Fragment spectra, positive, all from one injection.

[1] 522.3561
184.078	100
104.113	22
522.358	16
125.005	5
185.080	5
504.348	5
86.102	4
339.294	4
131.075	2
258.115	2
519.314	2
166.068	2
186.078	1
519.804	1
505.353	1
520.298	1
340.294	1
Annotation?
[M+H]+ of LPC 18:1, C26H52NO7P; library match, given at the level the spectrum supports. The chain is known only by its carbons and double bonds. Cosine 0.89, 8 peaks. RT 6.8 min.
Peaks: m/z 522.358 precursor; m/z 504.348 C26H51NO6P+ (loss of H2O); m/z 186.078 C8H12NO4+; m/z 184.078 C12H10NO+

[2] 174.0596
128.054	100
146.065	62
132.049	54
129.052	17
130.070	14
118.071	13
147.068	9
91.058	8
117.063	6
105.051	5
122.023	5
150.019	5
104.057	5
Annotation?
Tentative composition C7H12NO2S+. This ion alone may not settle the call. Confidence 0.79. RT 3.1 min.
Peaks: m/z 146.065 C6H12NOS+ (loss of CO); m/z 132.049 C5H10NOS+ (loss of C2H2O); m/z 130.070 C6H12NS+ (loss of CO2); m/z 128.054 C6H10NS+ (loss of CH2O2); m/z 118.071 C5H12NS+ (loss of C2O2); m/z 91.058 C4H11S+ (loss of C3HNO2)

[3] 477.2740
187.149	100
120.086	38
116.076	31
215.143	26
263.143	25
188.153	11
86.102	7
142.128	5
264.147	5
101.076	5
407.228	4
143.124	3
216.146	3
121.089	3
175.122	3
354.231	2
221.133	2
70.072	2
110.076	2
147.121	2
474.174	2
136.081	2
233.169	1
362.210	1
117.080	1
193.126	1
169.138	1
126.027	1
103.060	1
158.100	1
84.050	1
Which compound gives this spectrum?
C24H37N4O6+; most likely C24H36N4O6 as [M+H]+. No structure assigned. Confidence 0.99. RT 3.7 min.
Peaks: m/z 215.143 C15H19O+; m/z 187.149 C14H19+
Structure candidates for C24H36N4O6 [M+H]+, most likely first: CCC(C)C(NC(=O)C(N)C(C)O)C(=O)NC(Cc1ccccc1)C(=O)N1CCCC1C(=O)O (in silico), p=0.13; CC(C)CC(NC(=O)C(N)C(C)O)C(=O)NC(Cc1ccccc1)C(=O)N1CCCC1C(=O)O (in silico), p=0.08; other, p=0.79

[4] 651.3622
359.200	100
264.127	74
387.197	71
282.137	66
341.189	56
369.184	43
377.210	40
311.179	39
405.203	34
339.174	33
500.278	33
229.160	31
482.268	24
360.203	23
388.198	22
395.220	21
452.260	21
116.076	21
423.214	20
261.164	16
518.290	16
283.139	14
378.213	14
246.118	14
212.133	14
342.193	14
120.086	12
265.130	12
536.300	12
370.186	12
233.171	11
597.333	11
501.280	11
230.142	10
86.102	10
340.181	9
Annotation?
C32H51N4O10+; most likely C32H50N4O10 as [M+H]+. No structure assigned. Confidence 0.94. RT 4.0 min.
Peaks: m/z 597.333 C32H45N4O7+ (loss of 3 H2O); m/z 536.300 C27H42N3O8+; m/z 518.290 C27H40N3O7+; m/z 500.278 C27H38N3O6+; m/z 452.260 C19H38N3O9+; m/z 377.210 C20H29N2O5+; m/z 369.184 C21H25N2O4+; m/z 359.200 C20H27N2O4+; m/z 282.137 C14H20NO5+; m/z 261.164 C20H21+; m/z 229.160 C16H21O+
Structure candidates for C32H50N4O10 [M+H]+, most likely first: CC(C)CC(NC(=O)C(Cc1ccccc1)NCC(=O)C(O)C(O)C(O)CO)C(=O)NC(CC(C)C)C(=O)N1CCCC1C(=O)O (in silico), p=0.18; other, p=0.82

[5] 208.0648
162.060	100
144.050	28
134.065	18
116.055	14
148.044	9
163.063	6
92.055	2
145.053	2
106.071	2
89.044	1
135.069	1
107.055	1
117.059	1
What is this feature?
C7H14NO4S+; most likely C7H13NO4S as [M+H]+. No structure assigned. Confidence 0.83. RT 2.7 min.
Peaks: m/z 162.060 C6H12NO2S+ (loss of CH2O2); m/z 148.044 C5H10NO2S+ (loss of C2H4O2); m/z 144.050 C6H10NOS+ (loss of CH2O2 + H2O); m/z 134.065 C5H12NOS+ (loss of C2H2O3); m/z 116.055 C5H10NS+ (loss of C2H4O4)

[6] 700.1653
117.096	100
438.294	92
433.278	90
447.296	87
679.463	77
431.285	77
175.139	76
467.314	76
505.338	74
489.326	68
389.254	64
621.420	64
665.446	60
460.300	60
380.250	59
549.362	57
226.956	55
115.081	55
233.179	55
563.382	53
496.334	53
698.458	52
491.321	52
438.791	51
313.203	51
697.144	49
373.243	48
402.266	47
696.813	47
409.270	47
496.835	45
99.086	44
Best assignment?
Level 4: C34H39BrF3NO4 | [M+K]+. RT 11.0 min.
Peaks: m/z 460.300 C31H39FNO+

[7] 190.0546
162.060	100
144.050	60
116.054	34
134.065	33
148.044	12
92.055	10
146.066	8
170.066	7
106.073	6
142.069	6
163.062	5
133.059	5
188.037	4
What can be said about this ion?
C7H12NO3S+; most likely C7H11NO3S as [M+H]+. No structure assigned. Confidence 0.91. RT 2.6 min.
Peaks: m/z 162.060 C6H12NO2S+ (loss of CO); m/z 148.044 C5H10NO2S+ (loss of C2H2O); m/z 146.066 C6H12NOS+ (loss of CO2); m/z 144.050 C6H10NOS+ (loss of CH2O2); m/z 134.065 C5H12NOS+ (loss of C2O2); m/z 116.054 C5H10NS+ (loss of C2H2O3)
Structure candidates for C7H11NO3S [M+H]+, most likely first: CC(NC1CCSC1=O)C(=O)O, p=0.13; other, p=0.87

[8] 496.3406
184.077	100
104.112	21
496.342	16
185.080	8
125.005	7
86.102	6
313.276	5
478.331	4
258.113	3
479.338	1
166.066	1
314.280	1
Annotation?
Ion formula C24H51NO7P+; adduct and structure open. Class: Glycerophospholipids. Confidence 0.99. RT 6.6 min.
Peaks: m/z 496.342 precursor; m/z 313.276 C19H37O3+; m/z 184.077 C12H10NO+

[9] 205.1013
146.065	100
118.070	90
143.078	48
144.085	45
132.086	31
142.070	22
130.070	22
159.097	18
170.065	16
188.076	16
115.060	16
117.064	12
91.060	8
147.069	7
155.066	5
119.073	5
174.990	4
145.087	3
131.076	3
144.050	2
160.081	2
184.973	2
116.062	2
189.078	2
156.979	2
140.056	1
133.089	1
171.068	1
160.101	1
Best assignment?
Level 4: C8H16N2O2S | [M+H]+. RT 1.7 min.
Peaks: m/z 188.076 C8H14NO2S+ (loss of NH3); m/z 170.065 C8H12NOS+ (loss of H2O + NH3); m/z 159.097 C7H15N2S+ (loss of CH2O2); m/z 146.065 C6H12NOS+ (loss of C2H5NO); m/z 144.085 C7H14NS+ (loss of CH3NO2); m/z 142.070 C7H12NS+ (loss of CH5NO2); m/z 132.086 C6H14NS+ (loss of C2H3NO2); m/z 130.070 C6H12NS+ (loss of C2H5NO2); m/z 118.070 C5H12NS+ (loss of C3H5NO2); m/z 115.060 C6H11S+ (loss of C2H6N2O2)

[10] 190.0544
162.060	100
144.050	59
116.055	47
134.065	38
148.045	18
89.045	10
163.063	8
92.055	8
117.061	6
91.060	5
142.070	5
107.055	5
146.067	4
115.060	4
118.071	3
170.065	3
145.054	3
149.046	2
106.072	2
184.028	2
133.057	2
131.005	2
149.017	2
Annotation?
C7H12NO3S+; most likely C7H11NO3S as [M+H]+. No structure assigned. Class: Carboxylic acids and derivatives. Confidence 0.91. RT 2.6 min.
Peaks: m/z 162.060 C6H12NO2S+ (loss of CO); m/z 148.045 C5H10NO2S+ (loss of C2H2O); m/z 144.050 C6H10NOS+ (loss of CH2O2); m/z 134.065 C5H12NOS+ (loss of C2O2); m/z 116.055 C5H10NS+ (loss of C2H2O3); m/z 92.055 C3H10NS+ (loss of C4H2O3)
Structure candidates for C7H11NO3S [M+H]+, most likely first: CC(NC1CCSC1=O)C(=O)O, p=0.13; other, p=0.87

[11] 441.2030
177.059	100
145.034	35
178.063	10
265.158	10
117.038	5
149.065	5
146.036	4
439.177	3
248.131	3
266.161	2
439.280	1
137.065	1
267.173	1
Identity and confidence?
[M+H]+ of Diferuloyl putrescine (C24H28N2O6); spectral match. COc1cc(C=CC(=O)NCCCCNC(=O)C=Cc2ccc(O)c(OC)c2)ccc1O. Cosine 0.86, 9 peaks. RT 4.3 min.
Peaks: m/z 248.131 C14H18NO3+

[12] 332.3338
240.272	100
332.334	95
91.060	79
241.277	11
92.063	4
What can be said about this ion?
[M]+ of C23H42N: Benzyl-dimethyl-tetradecylammonium, CCCCCCCCCCCCCC[N+](C)(C)Cc1ccccc1, or an isomer much like it. Confidence 0.96. RT 7.1 min.
Peaks: m/z 332.334 precursor; m/z 240.272 C16H34N+ (loss of C7H8)
Structure candidates for C23H42N [M]+, most likely first: Benzyl-dimethyl-tetradecylammonium, CCCCCCCCCCCCCC[N+](C)(C)Cc1ccccc1, p=0.96; other, p=0.04

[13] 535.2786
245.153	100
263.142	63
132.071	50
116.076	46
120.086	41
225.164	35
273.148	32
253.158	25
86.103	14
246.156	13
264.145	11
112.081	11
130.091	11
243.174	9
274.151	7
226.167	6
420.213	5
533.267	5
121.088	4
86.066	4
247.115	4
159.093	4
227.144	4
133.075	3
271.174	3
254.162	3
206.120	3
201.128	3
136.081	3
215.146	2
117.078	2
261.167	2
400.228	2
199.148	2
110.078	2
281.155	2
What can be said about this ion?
C26H39N4O8+; most likely C26H38N4O8 as [M+H]+. No structure assigned. Confidence 0.92. RT 3.7 min.
Peaks: m/z 420.213 C21H30N3O6+; m/z 253.158 C13H21N2O3+; m/z 225.164 C17H21+

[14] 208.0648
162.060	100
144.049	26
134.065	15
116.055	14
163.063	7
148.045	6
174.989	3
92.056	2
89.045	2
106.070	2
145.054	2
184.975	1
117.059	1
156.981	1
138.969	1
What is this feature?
C7H14NO4S+; most likely C7H13NO4S as [M+H]+. No structure assigned. Class: Carboxylic acids and derivatives. Confidence 0.83. RT 2.6 min.
Peaks: m/z 162.060 C6H12NO2S+ (loss of CH2O2); m/z 148.045 C5H10NO2S+ (loss of C2H4O2); m/z 144.049 C6H10NOS+ (loss of CH2O2 + H2O); m/z 134.065 C5H12NOS+ (loss of C2H2O3); m/z 116.055 C5H10NS+ (loss of C2H4O4)

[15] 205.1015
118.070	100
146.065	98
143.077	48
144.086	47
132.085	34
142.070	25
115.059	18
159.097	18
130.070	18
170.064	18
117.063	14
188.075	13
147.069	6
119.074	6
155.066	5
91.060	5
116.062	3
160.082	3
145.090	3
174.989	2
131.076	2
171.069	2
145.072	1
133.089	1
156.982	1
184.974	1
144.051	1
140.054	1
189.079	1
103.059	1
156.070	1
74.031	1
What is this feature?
C8H17N2O2S+ fits the precursor and fragments; [M+H]+ of C8H16N2O2S. Structure not assigned. RT 1.7 min.
Peaks: m/z 188.075 C8H14NO2S+ (loss of NH3); m/z 170.064 C8H12NOS+ (loss of H2O + NH3); m/z 159.097 C7H15N2S+ (loss of CH2O2); m/z 155.066 C7H11N2S+ (loss of CH6O2); m/z 146.065 C6H12NOS+ (loss of C2H5NO); m/z 144.086 C7H14NS+ (loss of CH3NO2); m/z 142.070 C7H12NS+ (loss of CH5NO2); m/z 132.085 C6H14NS+ (loss of C2H3NO2); m/z 130.070 C6H12NS+ (loss of C2H5NO2); m/z 118.070 C5H12NS+ (loss of C3H5NO2); m/z 115.059 C6H11S+ (loss of C2H6N2O2)

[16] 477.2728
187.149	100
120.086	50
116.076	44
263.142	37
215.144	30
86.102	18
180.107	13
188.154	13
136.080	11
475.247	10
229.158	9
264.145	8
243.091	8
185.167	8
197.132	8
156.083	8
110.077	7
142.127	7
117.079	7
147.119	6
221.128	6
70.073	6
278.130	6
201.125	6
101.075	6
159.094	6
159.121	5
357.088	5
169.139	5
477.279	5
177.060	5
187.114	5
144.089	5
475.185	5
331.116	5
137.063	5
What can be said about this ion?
C24H37N4O6+; most likely C24H36N4O6 as [M+H]+. No structure assigned. Confidence 0.94. RT 3.8 min.
Peaks: m/z 477.279 precursor; m/z 263.142 C14H19N2O3+; m/z 229.158 C11H21N2O3+; m/z 221.128 C12H17N2O2+; m/z 215.144 C15H19O+; m/z 201.125 C9H17N2O3+; m/z 197.132 C10H17N2O2+; m/z 187.149 C14H19+; m/z 187.114 C13H15O+; m/z 185.167 C10H21N2O+; m/z 159.094 C10H11N2+; m/z 156.083 C11H10N+; m/z 147.119 C11H15+
Structure candidates for C24H36N4O6 [M+H]+, most likely first: CCC(C)C(NC(=O)C(N)C(C)O)C(=O)NC(Cc1ccccc1)C(=O)N1CCCC1C(=O)O (in silico), p=0.13; CC(C)CC(NC(=O)C(N)C(C)O)C(=O)NC(Cc1ccccc1)C(=O)N1CCCC1C(=O)O (in silico), p=0.08; other, p=0.79

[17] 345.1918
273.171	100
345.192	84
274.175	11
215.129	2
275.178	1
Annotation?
C15H30NaO7+; most likely C15H30O7 as [M+Na]+. No structure assigned. Confidence 0.98. RT 4.0 min.
Structure candidates for C15H30O7 [M+Na]+, most likely first: CC(O)COC(C)COC(C)COC(C)COCCC(=O)O, p=0.22; CC(O)COC(C)COC(C)COC(C)COC(C)C(=O)O (in silico), p=0.12; CCCCOCCOCCOCCOCCOCCC(=O)O, p=0.07; other, p=0.59

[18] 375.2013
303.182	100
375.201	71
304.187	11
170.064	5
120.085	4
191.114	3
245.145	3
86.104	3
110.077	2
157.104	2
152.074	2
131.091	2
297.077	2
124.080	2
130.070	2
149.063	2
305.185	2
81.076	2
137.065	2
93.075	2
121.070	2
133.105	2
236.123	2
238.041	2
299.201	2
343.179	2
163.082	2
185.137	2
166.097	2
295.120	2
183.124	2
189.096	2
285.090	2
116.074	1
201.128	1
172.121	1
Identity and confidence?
C16H32NaO8+; most likely C16H32O8 as [M+Na]+. No structure assigned. Confidence 0.91. RT 3.9 min.
Structure candidates for C16H32O8 [M+Na]+, most likely first: CCCOCCOCCOCCOCCOCCOCCC(=O)O, p=0.10; CC(C)OCCOCCOCCOCCOCCOCCC(=O)O, p=0.08; other, p=0.82

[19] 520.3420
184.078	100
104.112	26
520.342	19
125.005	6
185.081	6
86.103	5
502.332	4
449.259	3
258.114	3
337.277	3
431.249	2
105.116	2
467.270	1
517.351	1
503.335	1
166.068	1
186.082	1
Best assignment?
C26H50NO7P, seen as [M+H]+: LPC 18:2. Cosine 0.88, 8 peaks. RT 6.4 min.
Peaks: m/z 520.342 precursor; m/z 502.332 C26H49NO6P+ (loss of H2O); m/z 184.078 C12H10NO+

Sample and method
Species: Mus musculus
Mass spectrometer: impact
Study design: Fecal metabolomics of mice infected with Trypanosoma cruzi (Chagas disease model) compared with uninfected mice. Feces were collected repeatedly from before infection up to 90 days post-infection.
Infection phase: pre
Health: healthy
Material: feces
Treatment: uninfected control
Extract: 50% methanol
Method: LC-MS C18 positive ESI, maXis Impact
Time: day 0 post-infection
Latitude and longitude as deposited: 32.84 N, 117.26 W
Keywords: Chagas, fecal, Trypanosoma cruzi
MassIVE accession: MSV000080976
